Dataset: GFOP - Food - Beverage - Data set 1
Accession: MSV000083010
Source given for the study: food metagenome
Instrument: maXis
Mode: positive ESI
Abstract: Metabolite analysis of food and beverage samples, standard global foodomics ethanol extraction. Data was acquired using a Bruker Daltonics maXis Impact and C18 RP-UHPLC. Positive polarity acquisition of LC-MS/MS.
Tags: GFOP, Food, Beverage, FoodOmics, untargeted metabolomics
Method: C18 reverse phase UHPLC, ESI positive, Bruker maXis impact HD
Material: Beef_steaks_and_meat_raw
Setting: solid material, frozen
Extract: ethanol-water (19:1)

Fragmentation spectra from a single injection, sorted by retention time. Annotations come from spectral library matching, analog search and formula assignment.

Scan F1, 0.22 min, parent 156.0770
- 110.0719 (100) C5H8N3+ histidine immonium
- 83.0618 (37)
- 93.0454 (36) C5H5N2+ loss of CH5NO2
- 82.0535 (14)
- 81.0468 (8)
- 111.0725 (7)
- 95.0632 (7)
- 111.0559 (4) C5H7N2O+ loss of CH3NO
- 68.0490 (3) C4H6N+ loss of C2H4N2O2
What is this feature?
[M+H]+ of histidine (C6H9N3O2); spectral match. C(=O)(O)C(N)Cc1cnc[nH]1

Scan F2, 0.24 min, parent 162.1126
- 162.1126 (100) C7H16NO3+ (precursor)
- 102.0916 (85) C5H12NO+ loss of C2H4O2
- 103.0392 (71) C4H7O3+ loss of C3H9N
- 85.0292 (40) C4H5O2+ loss of C3H11NO
- 60.0838 (8)
- 103.0965 (5)
- 58.0691 (5)
- 104.0427 (5)
- 160.1341 (3)
- 86.0321 (3)
Best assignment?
Composition C7H16NO3+; not identified further. Estimated probability 1.00.

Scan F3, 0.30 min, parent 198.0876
- 110.0716 (100) C5H8N3+ histidine immonium
- 156.0769 (21) C6H10N3O2+ loss of C2H2O
- 152.0808 (13)
- 83.0603 (8) C4H7N2+
- 137.0463 (8)
- 146.9947 (7)
- 93.0449 (7) C5H5N2+
- 111.0752 (6)
- 183.0178 (5)
- 128.9833 (5)
Best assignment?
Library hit: N-Acetylhistidine; C8H11N3O3; [M+H]+; OC(=O)C(Cc1c[nH]cn1)NC(C)=O. No standard was run, so an isomer is possible.

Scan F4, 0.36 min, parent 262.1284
- 200.1283 (100) C10H18NO3+ loss of CH2O3
- 85.0296 (47)
- 182.1178 (29) C10H16NO2+ loss of CH4O4
- 132.1030 (22) C6H14NO2+
- 131.0573 (21)
- 86.0983 (20)
- 228.1242 (18)
- 130.0500 (17) C5H8NO3+
- 128.1079 (14) C7H14NO+
- 246.1351 (12)
Identity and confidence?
acylcarnitine; CAR 4:1;O2; C11H19NO6; [M+H]+. The places of the oxygens and of any double bond are not determined.

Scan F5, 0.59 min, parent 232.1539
- 85.0290 (100) C4H5O2+
- 144.1021 (17) C7H14NO2+ loss of C4H8O2
- 232.1565 (10) C11H22NO4+ (precursor)
- 173.0828 (5)
- 86.0315 (4)
Identity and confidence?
Composition C11H22NO4+; not identified further. Class: Fatty Acyls. Estimated probability 1.00.

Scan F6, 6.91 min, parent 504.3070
- 363.2891 (100) C23H39O3+
- 364.2896 (25)
- 107.0862 (11) C8H11+
- 332.2899 (9)
- 289.2504 (8)
- 365.2958 (7)
- 121.1016 (6) C9H13+
- 109.0984 (6)
- 79.0529 (5)
- 147.1188 (5)
What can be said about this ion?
lysophosphatidylethanolamine; LPE 20:3; C25H46NO7P; [M+H]+.

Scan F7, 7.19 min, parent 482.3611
- 184.0738 (100) C5H15NO4P+
- 480.3447 (84)
- 104.1073 (61) C5H14NO+
- 124.9994 (28) C2H6O4P+
- 240.0979 (27)
- 181.0257 (25) C5H10O5P+
- 482.3555 (18)
- 86.0975 (11)
- 166.0624 (9)
- 185.0772 (5)
Which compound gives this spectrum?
Tentative: LPC O-16:0 (C24H52NO6P, [M+H]+). Branching and the place of the chain on the backbone are not determined. (ether lysophosphatidylcholine)

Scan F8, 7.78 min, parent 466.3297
- 294.3149 (100) C20H40N+
- 295.3198 (25)
- 312.3261 (13) C20H42NO+
- 448.3163 (9)
- 466.3269 (7) C23H49NO6P+ (precursor)
- 313.3244 (6)
- 133.0849 (5)
- 89.0614 (5)
- 84.0825 (5)
- 296.3207 (4)
Which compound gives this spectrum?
C23H48NO6P, seen as [M+H]+: LPE O-18:1.

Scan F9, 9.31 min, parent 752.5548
- 184.0735 (100) C5H15NO4P+
- 195.0022 (15)
- 361.2750 (12) C23H37O3+
- 363.2887 (8) C23H39O3+
- 362.2796 (4)
- 185.0746 (4)
- 392.2940 (4)
- 611.5416 (3)
- 389.3200 (3)
- 337.2707 (3)
What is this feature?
Composition C43H79NO7P+; not identified further. Class: Glycerophospholipids. Estimated probability 0.95.

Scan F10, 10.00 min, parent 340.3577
- 340.3580 (100) C22H46NO+ (precursor)
- 88.0760 (12) C4H10NO+
- 338.3429 (2)
- 130.1225 (1) C7H16NO+
- 270.3140 (1)
- 71.0511 (1)
Which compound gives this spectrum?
Likely formula C22H45NO ([M+H]+, ion C22H46NO+). Estimated probability 0.98.
Ranked candidates for C22H45NO [M+H]+: N-octadecylbutanamide, CCCCCCCCCCCCCCCCCCNC(=O)CCC, p=0.11 | 4-octadecylmorpholine, CCCCCCCCCCCCCCCCCCN1CCOCC1, p=0.06 | 2-methyl-N-octadecylpropanamide, CCCCCCCCCCCCCCCCCCNC(=O)C(C)C, p=0.03 | none of these, p=0.80

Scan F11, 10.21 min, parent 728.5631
- 184.0736 (100) C5H15NO4P+
- 337.2730 (51) C21H37O3+
- 339.2900 (23) C21H39O3+
- 338.2743 (10)
- 587.5372 (4)
- 340.2950 (4)
- 390.2768 (4) C20H41NO4P+
- 307.3028 (4)
- 185.0765 (3)
- 263.2313 (3)
Identity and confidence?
Composition C41H79NO7P+; not identified further. Estimated probability 0.94.
